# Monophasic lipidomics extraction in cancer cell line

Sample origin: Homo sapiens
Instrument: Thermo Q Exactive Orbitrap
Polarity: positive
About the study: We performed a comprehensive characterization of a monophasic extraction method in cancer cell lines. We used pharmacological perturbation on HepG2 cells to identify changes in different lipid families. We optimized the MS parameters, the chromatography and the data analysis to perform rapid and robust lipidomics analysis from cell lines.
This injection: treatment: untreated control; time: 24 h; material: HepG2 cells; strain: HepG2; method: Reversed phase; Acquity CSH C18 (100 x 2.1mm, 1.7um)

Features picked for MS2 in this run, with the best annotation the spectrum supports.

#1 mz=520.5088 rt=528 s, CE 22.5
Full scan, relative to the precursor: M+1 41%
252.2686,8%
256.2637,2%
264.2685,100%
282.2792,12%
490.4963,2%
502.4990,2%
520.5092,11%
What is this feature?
[M+H-H2O]+ of Cer 18:1;O2/16:0, C34H67NO3 (rule-based lipid annotation). Double-bond positions are not determined.
Peak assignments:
- 252.2686: C17H34N+
- 264.2685: C18H34N+
- 282.2792: C18H36NO+
- 520.5092: precursor

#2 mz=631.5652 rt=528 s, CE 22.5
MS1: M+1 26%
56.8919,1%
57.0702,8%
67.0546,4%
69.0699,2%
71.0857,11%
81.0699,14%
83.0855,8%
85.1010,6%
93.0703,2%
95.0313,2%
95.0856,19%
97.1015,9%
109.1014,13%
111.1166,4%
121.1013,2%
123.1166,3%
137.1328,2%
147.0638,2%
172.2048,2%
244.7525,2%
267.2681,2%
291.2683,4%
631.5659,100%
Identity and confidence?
Tentative composition C41H75O4+.
Peak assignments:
- 57.0702: C4H9+
- 67.0546: C5H7+
- 69.0699: C5H9+
- 71.0857: C5H11+
- 81.0699: C6H9+
- 83.0855: C6H11+
- 85.1010: C6H13+
- 93.0703: C7H9+
- 95.0856: C7H11+
- 97.1015: C7H13+
- 109.1014: C8H13+
- 111.1166: C8H15+
- 121.1013: C9H13+
- 123.1166: C9H15+
- 137.1328: C10H17+
- 267.2681: C18H35O+
- 291.2683: C20H35O+
- 631.5659: precursor

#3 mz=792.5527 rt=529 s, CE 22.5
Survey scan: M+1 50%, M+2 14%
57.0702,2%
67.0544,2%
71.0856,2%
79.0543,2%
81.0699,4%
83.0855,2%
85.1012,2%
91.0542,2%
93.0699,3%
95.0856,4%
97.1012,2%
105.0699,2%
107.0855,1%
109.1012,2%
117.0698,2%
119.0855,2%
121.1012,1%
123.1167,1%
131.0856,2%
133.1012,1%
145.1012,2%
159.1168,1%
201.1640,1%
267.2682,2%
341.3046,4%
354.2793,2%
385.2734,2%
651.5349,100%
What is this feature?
[M+H]+ of PE 40:6, C45H78NO8P (rule-based lipid annotation).
Peak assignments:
- 95.0856: C7H11+
- 651.5349: C43H71O4+

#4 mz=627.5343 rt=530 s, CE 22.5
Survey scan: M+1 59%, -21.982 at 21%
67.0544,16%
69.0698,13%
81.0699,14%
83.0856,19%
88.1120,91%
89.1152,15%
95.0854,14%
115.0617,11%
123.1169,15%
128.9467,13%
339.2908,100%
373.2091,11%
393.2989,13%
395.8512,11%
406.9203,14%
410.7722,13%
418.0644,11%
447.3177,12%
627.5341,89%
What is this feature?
The ion is C39H72NaO4+. This ion alone may not settle the call. Estimated probability 0.98.
Peak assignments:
- 67.0544: C5H7+
- 69.0698: C5H9+
- 81.0699: C6H9+
- 83.0856: C6H11+
- 95.0854: C7H11+
- 123.1169: C9H15+
- 339.2908: C21H39O3+
- 627.5341: precursor

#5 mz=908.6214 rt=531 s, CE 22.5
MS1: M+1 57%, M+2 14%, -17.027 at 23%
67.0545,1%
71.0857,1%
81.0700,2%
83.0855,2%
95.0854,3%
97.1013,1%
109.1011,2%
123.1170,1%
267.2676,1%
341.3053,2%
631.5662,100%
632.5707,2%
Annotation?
[M+NH4]+ of PI 38:2, C47H87O13P (rule-based lipid annotation).
Peak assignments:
- 631.5662: C41H75O4+

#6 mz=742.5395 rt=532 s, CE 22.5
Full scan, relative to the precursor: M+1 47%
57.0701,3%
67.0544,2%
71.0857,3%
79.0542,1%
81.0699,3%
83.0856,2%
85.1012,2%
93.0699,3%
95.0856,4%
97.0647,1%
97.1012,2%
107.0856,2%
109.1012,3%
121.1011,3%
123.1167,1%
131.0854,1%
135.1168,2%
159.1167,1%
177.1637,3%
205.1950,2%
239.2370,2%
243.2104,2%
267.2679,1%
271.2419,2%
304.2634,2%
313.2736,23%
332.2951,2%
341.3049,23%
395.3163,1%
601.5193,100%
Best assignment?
Lipid: PE 36:3 (C41H76NO8P, [M+H]+).
Peak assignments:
- 95.0856: C7H11+
- 313.2736: C19H37O3+
- 341.3049: C21H41O3+
- 601.5193: C39H69O4+

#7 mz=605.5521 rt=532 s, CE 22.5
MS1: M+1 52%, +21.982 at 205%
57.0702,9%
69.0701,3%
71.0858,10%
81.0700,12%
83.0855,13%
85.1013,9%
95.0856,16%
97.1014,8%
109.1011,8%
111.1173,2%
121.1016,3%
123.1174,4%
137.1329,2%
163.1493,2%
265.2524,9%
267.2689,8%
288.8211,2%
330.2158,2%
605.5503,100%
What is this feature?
The ion is C39H73O4+. Class: Glycerolipids. Estimated probability 1.00.
Peak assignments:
- 57.0702: C4H9+
- 69.0701: C5H9+
- 71.0858: C5H11+
- 81.0700: C6H9+
- 83.0855: C6H11+
- 85.1013: C6H13+
- 95.0856: C7H11+
- 97.1014: C7H13+
- 109.1011: C8H13+
- 111.1173: C8H15+
- 121.1016: C9H13+
- 123.1174: C9H15+
- 137.1329: C10H17+
- 265.2524: C18H33O+
- 267.2689: C18H35O+
- 605.5503: precursor

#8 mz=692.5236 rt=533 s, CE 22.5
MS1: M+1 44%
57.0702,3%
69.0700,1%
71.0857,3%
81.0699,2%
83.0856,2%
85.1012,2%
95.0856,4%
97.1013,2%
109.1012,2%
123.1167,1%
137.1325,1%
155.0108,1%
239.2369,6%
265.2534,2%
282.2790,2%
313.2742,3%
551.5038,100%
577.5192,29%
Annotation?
Level 3: PE 32:0 | C37H74NO8P | [M+H]+.
Peak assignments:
- 95.0856: C7H11+
- 239.2369: C16H31O+
- 551.5038: C35H67O4+

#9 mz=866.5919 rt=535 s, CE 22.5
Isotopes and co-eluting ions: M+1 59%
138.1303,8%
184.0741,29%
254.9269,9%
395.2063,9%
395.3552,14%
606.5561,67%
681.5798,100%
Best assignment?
PS 42:5, C48H84NO10P, [M+H]+; phosphatidylserine by its class-specific fragments. Sum composition; the individual chains are not resolved.
Peak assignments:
- 395.2063: C21H31O7+
- 395.3552: C28H45N+•
- 606.5561: C35H77NO4P+

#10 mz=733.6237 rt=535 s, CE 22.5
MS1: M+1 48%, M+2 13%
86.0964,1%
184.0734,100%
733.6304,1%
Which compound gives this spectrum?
Ion C41H86N2O6P+, likely [M+H]+ of C41H85N2O6P; structure open. Class: Sphingolipids. Estimated probability 1.00.
Peak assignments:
- 184.0734: C5H15NO4P+
- 733.6304: precursor

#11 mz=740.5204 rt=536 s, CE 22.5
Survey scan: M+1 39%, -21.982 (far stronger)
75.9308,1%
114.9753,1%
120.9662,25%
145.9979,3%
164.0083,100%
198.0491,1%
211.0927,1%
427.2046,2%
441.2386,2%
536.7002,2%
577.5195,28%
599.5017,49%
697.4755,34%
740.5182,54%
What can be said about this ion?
Ion C39H76NNaO8P+, likely [M+Na]+ of C39H76NO8P; structure open. Class: Glycerophospholipids. Estimated probability 0.92.
Peak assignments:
- 164.0083: C2H8NNaO4P+
- 599.5017: C37H68NaO4+
- 697.4755: C37H71NaO8P+ loss of C2H5N
- 740.5182: precursor

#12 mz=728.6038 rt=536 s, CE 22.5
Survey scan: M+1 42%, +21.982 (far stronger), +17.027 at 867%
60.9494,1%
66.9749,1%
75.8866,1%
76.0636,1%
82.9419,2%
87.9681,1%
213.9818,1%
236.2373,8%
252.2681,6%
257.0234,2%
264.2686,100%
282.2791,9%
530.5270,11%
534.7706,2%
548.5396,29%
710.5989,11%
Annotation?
Fragments are those of a hexosylceramide. Mass fits HexCer 18:1;O2/18:0, C42H81NO8, as [M+H]+.
Peak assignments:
- 236.2373: C16H30N+
- 252.2681: C17H34N+
- 264.2686: C18H34N+
- 282.2791: C18H36NO+
- 530.5270: C36H68NO+
- 548.5396: C36H70NO2+

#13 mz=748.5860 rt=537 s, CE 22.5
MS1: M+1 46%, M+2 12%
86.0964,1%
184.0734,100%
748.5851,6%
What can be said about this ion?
Ion C41H83NO8P+, likely [M+H]+ of C41H82NO8P; structure open. Class: Glycerophospholipids. Estimated probability 0.98.
Peak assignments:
- 184.0734: C5H15NO4P+
- 748.5851: precursor

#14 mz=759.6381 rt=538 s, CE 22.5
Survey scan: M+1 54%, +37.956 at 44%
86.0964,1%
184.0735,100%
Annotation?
[M+H]+ of SM 38:1;O2, C43H87N2O6P. Estimated probability 1.00.
Peak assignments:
- 184.0735: C5H15NO4P+

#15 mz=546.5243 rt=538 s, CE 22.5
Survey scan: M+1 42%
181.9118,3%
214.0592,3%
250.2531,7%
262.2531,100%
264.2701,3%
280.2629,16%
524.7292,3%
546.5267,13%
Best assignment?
The ion is C36H68NO2+. Class: Fatty Acyls. Estimated probability 1.00.
Peak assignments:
- 250.2531: C17H32N+
- 262.2531: C18H32N+
- 280.2629: C18H34NO+
- 546.5267: precursor

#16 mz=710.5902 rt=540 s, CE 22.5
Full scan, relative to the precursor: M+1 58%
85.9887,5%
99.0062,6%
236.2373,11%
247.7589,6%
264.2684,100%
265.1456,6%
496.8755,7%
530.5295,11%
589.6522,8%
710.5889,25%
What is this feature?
Ion C42H80NO7+, likely [M+H-H2O]+ of C42H81NO8; structure open. Class: Sphingolipids. Estimated probability 0.92.
Peak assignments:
- 236.2373: C16H30N+
- 264.2684: C18H34N+
- 530.5295: C36H68NO+
- 710.5889: precursor

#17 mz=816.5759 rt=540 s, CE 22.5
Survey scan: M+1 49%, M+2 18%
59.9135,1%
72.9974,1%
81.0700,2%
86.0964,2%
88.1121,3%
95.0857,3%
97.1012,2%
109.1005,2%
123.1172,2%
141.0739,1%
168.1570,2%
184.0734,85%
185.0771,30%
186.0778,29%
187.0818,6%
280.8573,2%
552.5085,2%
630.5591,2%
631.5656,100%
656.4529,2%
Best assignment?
[M+H]+ of PS 38:2, C44H82NO10P (rule-based lipid annotation).
Peak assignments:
- 631.5656: C41H75O4+

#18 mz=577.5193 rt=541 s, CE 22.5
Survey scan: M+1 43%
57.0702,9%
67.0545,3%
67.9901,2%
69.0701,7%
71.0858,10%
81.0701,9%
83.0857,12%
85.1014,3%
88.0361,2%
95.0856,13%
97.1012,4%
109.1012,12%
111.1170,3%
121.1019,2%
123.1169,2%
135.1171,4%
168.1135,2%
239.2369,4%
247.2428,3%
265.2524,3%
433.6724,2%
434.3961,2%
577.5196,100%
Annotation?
The ion is C37H69O4+. Class: Glycerolipids. Estimated probability 1.00.
Peak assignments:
- 57.0702: C4H9+
- 67.0545: C5H7+
- 67.9901: C3O2+•
- 69.0701: C5H9+
- 71.0858: C5H11+
- 81.0701: C6H9+
- 83.0857: C6H11+
- 85.1014: C6H13+
- 95.0856: C7H11+
- 97.1012: C7H13+
- 109.1012: C8H13+
- 111.1170: C8H15+
- 121.1019: C9H13+
- 123.1169: C9H15+
- 135.1171: C10H15+
- 239.2369: C16H31O+
- 247.2428: C18H31+
- 265.2524: C18H33O+
- 577.5196: precursor
